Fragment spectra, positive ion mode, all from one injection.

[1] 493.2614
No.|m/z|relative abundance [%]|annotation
1|135.0812|100.0|C9H11O+
2|173.0969|9.8|C12H13O+
3|209.1183|41.1|C12H17O3+
4|325.1815|20.6|C21H25O3+ (C9H12O3 lost)
5|493.2611|5.7|precursor
Result: C30H37O6+; most likely C30H36O6 as [M+H]+. No structure assigned. Elutes at 3.8 min.
Structure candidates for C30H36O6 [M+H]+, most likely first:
  C=C(C)c1ccc(OCC(O)COc2ccc(C(C)(C)c3ccc(OCC(O)CO)cc3)cc2)cc1 (in silico), p=0.18
  none of these, p=0.82

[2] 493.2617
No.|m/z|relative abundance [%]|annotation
1|135.0812|100.0|C9H11O+
2|173.0971|11.3|C12H13O+
3|209.1184|44.5|C12H17O3+
4|325.1817|22.2|C21H25O3+ (C9H12O3 lost)
5|493.2592|4.9|precursor
Result: C30H37O6+; most likely C30H36O6 as [M+H]+. No structure assigned. Elutes at 3.9 min.
Structure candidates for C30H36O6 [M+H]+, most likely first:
  C=C(C)c1ccc(OCC(O)COc2ccc(C(C)(C)c3ccc(OCC(O)CO)cc3)cc2)cc1 (in silico), p=0.18
  none of these, p=0.82

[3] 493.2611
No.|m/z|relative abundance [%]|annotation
1|107.0493|4.9|C7H7O+
2|135.0814|100.0|C9H11O+
3|173.0975|14.0|C12H13O+
4|209.1188|47.0|C12H17O3+
5|296.1636|4.4|
6|325.1815|20.8|C21H25O3+ (C9H12O3 lost)
7|493.2649|6.4|precursor
Result: Ion formula C30H37O6+; adduct and structure open. Elutes at 4.2 min.

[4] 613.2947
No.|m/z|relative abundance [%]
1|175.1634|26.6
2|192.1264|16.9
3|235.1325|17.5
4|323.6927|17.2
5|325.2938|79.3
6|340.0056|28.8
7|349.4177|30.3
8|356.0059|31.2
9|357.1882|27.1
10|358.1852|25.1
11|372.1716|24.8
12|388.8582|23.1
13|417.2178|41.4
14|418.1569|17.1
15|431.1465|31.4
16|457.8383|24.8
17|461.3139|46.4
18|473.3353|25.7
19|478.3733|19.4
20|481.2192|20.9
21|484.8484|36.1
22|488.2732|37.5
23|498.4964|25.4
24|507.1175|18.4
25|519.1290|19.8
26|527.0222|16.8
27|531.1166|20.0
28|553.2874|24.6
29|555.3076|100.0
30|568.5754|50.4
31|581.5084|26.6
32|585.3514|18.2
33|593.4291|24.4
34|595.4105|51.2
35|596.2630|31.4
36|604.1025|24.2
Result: No annotation. Elutes at 4.3 min.

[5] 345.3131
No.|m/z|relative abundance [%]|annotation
1|266.2493|4.8|C17H32NO+ (C2H9NO2 lost)
2|284.2601|100.0|C17H34NO2+ (C2H7NO lost)
3|345.3130|23.3|precursor
Result: Ion formula probably C19H41N2O3+. Elutes at 4.3 min.
Structure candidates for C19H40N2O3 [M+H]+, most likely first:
  C[N+](C)([O-])CCCNC(=O)CCCCCCCCCCCCCO (in silico), p=0.13
  none of these, p=0.87

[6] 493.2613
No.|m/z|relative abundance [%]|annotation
1|135.0813|100.0|C9H11O+
2|173.0972|12.6|C12H13O+
3|209.1184|41.7|C12H17O3+
4|325.1819|18.2|C21H25O3+ (C9H12O3 lost)
5|493.2607|5.9|precursor
Result: C30H37O6+; most likely C30H36O6 as [M+H]+. No structure assigned. Elutes at 4.3 min.
Structure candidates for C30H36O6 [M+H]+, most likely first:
  C=C(C)c1ccc(OCC(O)COc2ccc(C(C)(C)c3ccc(OCC(O)CO)cc3)cc2)cc1 (in silico), p=0.18
  none of these, p=0.82

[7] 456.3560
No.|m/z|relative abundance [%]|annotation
1|113.1329|8.7|C8H17+
2|117.0914|6.9|C6H13O2+
3|133.0867|100.0|C6H13O3+
4|157.1597|9.1|C10H21O+
5|177.1130|31.3|C8H17O4+
6|201.1861|14.8|C12H25O2+
7|221.1390|6.8|C10H21O5+
8|245.2121|7.2|C14H29O3+
9|327.2026|11.5|C14H31O8+ (C8H19N lost)
10|439.3281|7.8|C22H47O8+ (NH3 lost)
Result: C22H50NO8+; most likely C22H46O8 as [M+NH4]+. No structure assigned. Likely class: Organooxygen compounds. Elutes at 4.6 min.
Structure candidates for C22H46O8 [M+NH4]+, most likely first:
  CCCCCCCCOCCOCCOCCOCCOCCOCCOCCO, p=0.30
  CCCCC(CC)COCCOCCOCCOCCOCCOCCOCCO, p=0.04
  none of these, p=0.66

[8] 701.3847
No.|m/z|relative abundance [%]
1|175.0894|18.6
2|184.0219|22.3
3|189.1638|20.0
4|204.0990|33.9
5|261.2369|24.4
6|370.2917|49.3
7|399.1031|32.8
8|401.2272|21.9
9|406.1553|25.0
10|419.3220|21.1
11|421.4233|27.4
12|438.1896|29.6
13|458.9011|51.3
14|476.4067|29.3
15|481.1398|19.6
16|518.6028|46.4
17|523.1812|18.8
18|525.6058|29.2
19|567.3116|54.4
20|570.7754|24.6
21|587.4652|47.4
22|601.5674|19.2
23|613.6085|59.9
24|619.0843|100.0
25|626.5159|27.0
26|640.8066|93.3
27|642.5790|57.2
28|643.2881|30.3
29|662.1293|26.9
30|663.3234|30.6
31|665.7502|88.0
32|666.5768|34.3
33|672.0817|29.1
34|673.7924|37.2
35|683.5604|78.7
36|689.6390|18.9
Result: Not annotated. Elutes at 4.6 min.

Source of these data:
Sample origin: Homo sapiens
Instrument: LTQ Orbitrap Velos
Preparation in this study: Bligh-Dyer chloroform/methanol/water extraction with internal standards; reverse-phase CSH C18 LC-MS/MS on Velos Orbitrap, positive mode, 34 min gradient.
Material: cells
Treatment: viral protein NSP7 plasmid
Strain: HEK293T
Time: 48 h
Dataset: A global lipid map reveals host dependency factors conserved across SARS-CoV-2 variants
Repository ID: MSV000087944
